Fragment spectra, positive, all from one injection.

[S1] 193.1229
79.0544 13 C6H7+
89.0598 10
91.0543 14 C7H7+
93.0700 19 C7H9+
105.0700 35 C8H9+ (loss of C4H8O2)
107.0492 12 C7H7O+ (loss of C5H10O)
107.0857 23 C8H11+ (loss of C4H6O2)
119.0858 18 C9H11+ (loss of C3H6O2)
131.0859 12 C10H11+ (loss of C2H6O2)
133.0651 10 C9H9O+ (loss of C3H8O)
133.1015 67 C10H13+ (loss of C2H4O2)
135.0808 11 C9H11O+ (loss of C3H6O)
135.1172 100 C10H15+ (loss of C2H2O2)
147.1171 38 C11H15+ (loss of CH2O2)
157.1012 10 C12H13+ (loss of 2 H2O)
163.0753 9 C10H11O2+ (loss of C2H6)
175.1121 15 C12H15O+ (loss of H2O)
193.1228 15 C12H17O2+ (precursor)
Annotation?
The ion is C12H17O2+. RT = 2.6 min

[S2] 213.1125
79.0544 5 C6H7+
83.0856 9 C6H11+
93.0699 6 C7H9+
107.0492 44 C7H7O+
111.0806 5 C7H11O+
133.1015 5 C10H13+ (loss of CH4O4)
135.0807 17 C9H11O+ (loss of C2H6O3)
135.1171 43 C10H15+ (loss of CH2O4)
136.1205 5
163.0753 33 C10H11O2+ (loss of CH6O2)
167.0704 100 C9H11O3+ (loss of C2H6O)
168.0728 10
168.1020 10
175.0967 5 C8H15O4+ (loss of C3H2)
177.1276 6
195.1020 20 C11H15O3+ (loss of H2O)
195.1384 5
213.1124 22 C11H17O4+ (precursor)
What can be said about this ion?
The ion is C11H17O4+. RT = 2.6 min

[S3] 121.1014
55.0547 5 C4H7+ (loss of C5H6)
56.9653 18
61.0077 6
67.0546 39 C5H7+ (loss of C4H6)
70.0129 34
79.0181 84
79.0544 80 C6H7+ (loss of C3H6)
81.0700 13 C6H9+ (loss of C3H4)
88.0232 21
91.0543 8 C7H7+ (loss of C2H6)
93.0699 100 C7H9+ (loss of C2H4)
94.0733 8
95.0492 14
95.0855 17 C7H11+ (loss of C2H2)
100.0243 6
103.0543 7
105.0700 22 C8H9+ (loss of CH4)
121.1014 99 C9H13+ (precursor)
Which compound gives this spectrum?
The ion is C9H13+. RT = 2.6 min

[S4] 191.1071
105.0700 33 C8H9+ (loss of C4H6O2)
107.0492 51 C7H7O+ (loss of C5H8O)
107.0856 14 C8H11+ (loss of C4H4O2)
117.0700 21 C9H9+ (loss of C3H6O2)
119.0858 17 C9H11+ (loss of C3H4O2)
131.0858 31 C10H11+ (loss of C2H4O2)
133.0651 16 C9H9O+ (loss of C3H6O)
133.1014 100 C10H13+ (loss of C2H2O2)
135.0807 16 C9H11O+ (loss of C3H4O)
145.0650 78 C10H9O+ (loss of C2H6O)
145.1014 20 C11H13+ (loss of CH2O2)
146.0602 18
147.1171 30 C11H15+ (loss of CO2)
161.0596 18 C10H9O2+ (loss of C2H6)
163.0752 21 C10H11O2+ (loss of C2H4)
163.1117 32 C11H15O+ (loss of CO)
173.1326 13
191.1070 16 C12H15O2+ (precursor)
Annotation?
The ion is C12H15O2+. RT = 2.6 min

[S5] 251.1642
81.0700 40 C6H9+
93.0699 33 C7H9+
95.0856 43 C7H11+
105.0700 23 C8H9+
107.0856 37 C8H11+
109.0650 28 C7H9O+
109.1013 18 C8H13+
125.0964 24 C8H13O+
133.1015 35 C10H13+
147.1171 19 C11H15+
163.1117 19 C11H15O+ (loss of C4H8O2)
173.1328 20 C13H17+ (loss of C2H6O3)
175.1119 26 C12H15O+ (loss of C3H8O2)
191.1434 21 C13H19O+ (loss of C2H4O2)
193.1228 24 C12H17O2+ (loss of C3H6O)
205.1590 21 C14H21O+ (loss of CH2O2)
233.1537 33 C15H21O2+ (loss of H2O)
251.1642 100 C15H23O3+ (precursor)
Best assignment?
The ion is C15H23O3+. RT = 2.6 min

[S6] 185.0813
110.0364 5
125.0599 40 C7H9O2+ (loss of C2H4O2)
126.0632 3
139.0393 4
153.0547 100 C8H9O3+ (loss of CH4O)
154.0579 5
154.0625 25 C8H10O3+•
169.0495 3
170.0576 6
185.0811 34 C9H13O4+ (precursor)
Best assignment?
C9H13O4+; most likely C9H12O4 as [M+H]+. No structure assigned. RT = 2.6 min.
Structure candidates for C9H12O4 [M+H]+, most likely first: 3,4,5-Trimethoxyphenol, COc1cc(O)cc(OC)c1OC, p=0.28; 2,4,5-trimethoxyphenol, COc1cc(OC)c(OC)cc1O, p=0.14; 2,4,6-Trimethoxyphenol, COc1cc(OC)c(O)c(OC)c1, p=0.03; other, p=0.55

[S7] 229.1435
69.0702 10 C5H9+
81.0700 11 C6H9+
83.0856 9 C6H11+
91.0542 9 C7H7+
93.0699 12 C7H9+
105.0700 9 C8H9+
113.0598 9 C6H9O2+
133.1015 100 C10H13+ (loss of C2H8O4)
134.1048 13
147.1170 24 C11H15+ (loss of CH6O4)
151.1119 70 C10H15O+ (loss of C2H6O3)
155.0704 20 C8H11O3+ (loss of C4H10O)
169.0860 32 C9H13O3+ (loss of C3H8O)
175.1119 16 C12H15O+ (loss of 3 H2O)
183.1019 10 C10H15O3+ (loss of C2H6O)
184.1699 28
193.1228 42 C12H17O2+ (loss of 2 H2O)
211.1331 38 C12H19O3+ (loss of H2O)
Identity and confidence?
C12H21O4+; most likely C12H20O4 as [M+H]+. No structure assigned. RT = 2.6 min.
Structure candidates for C12H20O4 [M+H]+, most likely first: 11-hydroxy-9,10-dihydrojasmonic acid, CC(O)CCCC1C(=O)CCC1CC(=O)O, p=0.09; 12-hydroxy-9,10-dihydrojasmonic acid, O=C(O)CC1CCC(=O)C1CCCCCO, p=0.06; CCC(O)CCC1C(=O)CCC1CC(=O)O (in silico), p=0.03; other, p=0.82

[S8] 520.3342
86.0965 4
87.0441 9 C4H7O2+
89.0597 100 C4H9O2+
90.0631 4
131.0706 3 C6H11O3+
133.0862 56 C6H13O3+
134.0895 4
177.1124 12 C8H17O4+
What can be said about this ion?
Level 2: undecaethylene glycol | C22H46O12 | [M+NH4]+ | OCCOCCOCCOCCOCCOCCOCCOCCOCCOCCOCCO. RT = 2.7 min

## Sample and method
Organism: Homo sapiens
Acquired on: Q Exactive
Study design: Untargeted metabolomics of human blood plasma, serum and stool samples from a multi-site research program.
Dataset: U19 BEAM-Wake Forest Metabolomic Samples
Keywords: Serum, Plasma, Fecal
MassIVE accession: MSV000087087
